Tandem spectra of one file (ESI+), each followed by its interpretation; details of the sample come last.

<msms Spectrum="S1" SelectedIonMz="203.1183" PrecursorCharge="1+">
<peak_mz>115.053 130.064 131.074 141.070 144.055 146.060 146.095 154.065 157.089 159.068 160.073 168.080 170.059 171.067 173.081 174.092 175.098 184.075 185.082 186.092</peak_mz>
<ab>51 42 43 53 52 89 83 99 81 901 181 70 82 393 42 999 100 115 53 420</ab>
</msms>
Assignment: Ion C12H15N2O+, likely [M+H]+ of C12H14N2O; structure open. Retention time: 0.5 min.
Structure candidates for C12H14N2O [M+H]+, most likely first: 0.24 1-methyl-2,3,4,9-tetrahydro-1H-pyrido[3,4-b]indol-6-ol, CC1NCCc2c1[nH]c1ccc(O)cc21; 0.13 Tetrahydroharmol, CC1NCCc2c1[nH]c1cc(O)ccc21; 0.03 1,2,3,4,5,6-hexahydroazepino[4,5-b]indol-10-ol, Oc1cccc2[nH]c3c(c12)CCNCC3; 0.60 none of these
Annotated peaks: 141.070 = C11H9+; 146.060 = C9H8NO+; 154.065 = C11H8N+; 159.068 = C10H9NO+•; 168.080 = C12H10N+; 171.067 = C11H9NO+•; 174.092 = C11H12NO+; 186.092 = C12H12NO+

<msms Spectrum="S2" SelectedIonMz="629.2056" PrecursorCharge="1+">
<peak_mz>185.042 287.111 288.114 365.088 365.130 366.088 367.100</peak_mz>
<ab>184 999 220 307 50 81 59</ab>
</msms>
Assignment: Ion C26H38NaO16+, likely [M+Na]+ of C26H38O16; structure open. Retention time: 1.8 min.
Annotated peaks: 185.042 = C6H10NaO5+; 287.111 = C11H20NaO7+; 365.088 = C17H17O9+; 365.130 = C11H25O13+; 367.100 = C15H20NaO9+

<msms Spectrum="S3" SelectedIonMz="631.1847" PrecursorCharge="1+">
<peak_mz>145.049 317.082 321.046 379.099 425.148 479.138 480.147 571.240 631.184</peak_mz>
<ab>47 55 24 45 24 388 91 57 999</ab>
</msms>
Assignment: The ion is C25H36NaO17+. Retention time: 2.9 min.
Annotated peaks: 317.082 = C20H13O4+; 321.046 = C11H13O11+; 479.138 = C17H28NaO14+; 480.147 = C19H28O14+•; 631.184 = C25H36NaO17+ precursor

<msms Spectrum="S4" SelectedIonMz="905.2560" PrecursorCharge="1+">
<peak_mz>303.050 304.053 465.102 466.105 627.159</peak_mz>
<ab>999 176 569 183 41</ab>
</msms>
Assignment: Ion C38H49O25+, likely [M+H]+ of C38H48O25; structure open. Likely class: Flavonoids. Retention time: 3.0 min.
Annotated peaks: 303.050 = C15H11O7+; 465.102 = C21H21O12+

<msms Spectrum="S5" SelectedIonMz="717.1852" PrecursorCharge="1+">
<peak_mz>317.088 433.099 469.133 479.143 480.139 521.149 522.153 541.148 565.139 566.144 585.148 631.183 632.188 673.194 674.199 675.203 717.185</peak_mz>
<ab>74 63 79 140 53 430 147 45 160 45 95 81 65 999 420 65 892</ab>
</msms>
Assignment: Ion C28H38NaO20+, likely [M+Na]+ of C28H38O20; structure open. Retention time: 3.3 min.
Annotated peaks: 317.088 = C13H17O9+; 433.099 = C17H21O13+; 585.148 = C25H29O16+; 631.183 = C25H36NaO17+; 673.194 = C27H38NaO18+; 717.185 = C28H38NaO20+ precursor

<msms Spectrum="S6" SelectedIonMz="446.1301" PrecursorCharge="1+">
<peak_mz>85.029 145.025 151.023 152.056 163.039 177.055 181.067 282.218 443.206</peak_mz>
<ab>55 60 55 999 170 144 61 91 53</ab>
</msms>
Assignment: Ion C19H20N5O8+, likely [M+H]+ of C19H19N5O8; structure open. Retention time: 3.4 min.
Structure candidates for C19H19N5O8 [M+H]+, most likely first: 0.21 O=C(C=Cc1ccc(O)c(O)c1)Nc1nc2c(ncn2C2OC(CO)C(O)C2O)c(=O)[nH]1 (in silico); 0.79 none of these
Annotated peaks: 85.029 = C4H5O2+; 145.025 = C4H5N2O4+; 151.023 = C4H7O6+; 163.039 = C9H7O3+; 177.055 = C10H9O3+

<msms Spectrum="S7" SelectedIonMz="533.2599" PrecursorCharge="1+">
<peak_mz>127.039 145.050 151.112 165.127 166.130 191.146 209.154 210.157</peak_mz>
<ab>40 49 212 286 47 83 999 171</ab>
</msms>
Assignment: The ion is C25H41O12+. Likely class: Fatty Acyls. Retention time: 3.7 min.
Annotated peaks: 127.039 = C6H7O3+; 145.050 = C6H9O4+; 151.112 = C10H15O+; 165.127 = C11H17O+; 209.154 = C13H21O2+

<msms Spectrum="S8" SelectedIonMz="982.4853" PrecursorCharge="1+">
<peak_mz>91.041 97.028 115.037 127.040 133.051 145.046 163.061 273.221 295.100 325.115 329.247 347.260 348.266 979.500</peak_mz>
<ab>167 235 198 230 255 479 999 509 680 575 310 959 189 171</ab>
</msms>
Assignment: The ion is C45H76NO22+. Retention time: 5.0 min.
Annotated peaks: 97.028 = C5H5O2+; 127.040 = C6H7O3+; 163.061 = C6H11O5+; 273.221 = C19H29O+; 295.100 = C21H13NO+•; 325.115 = C15H19NO7+•; 329.247 = C22H33O2+; 347.260 = C25H33N+•

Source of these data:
Source given for the study: food metagenome
Acquired on: maXis
Study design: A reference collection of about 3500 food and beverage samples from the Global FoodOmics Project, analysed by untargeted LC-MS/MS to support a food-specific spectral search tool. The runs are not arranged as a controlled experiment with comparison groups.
Material: food and beverage
Extract: ethanol
Method: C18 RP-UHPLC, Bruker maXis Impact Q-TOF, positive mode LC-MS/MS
Project: Global Foodomics dataset 3500
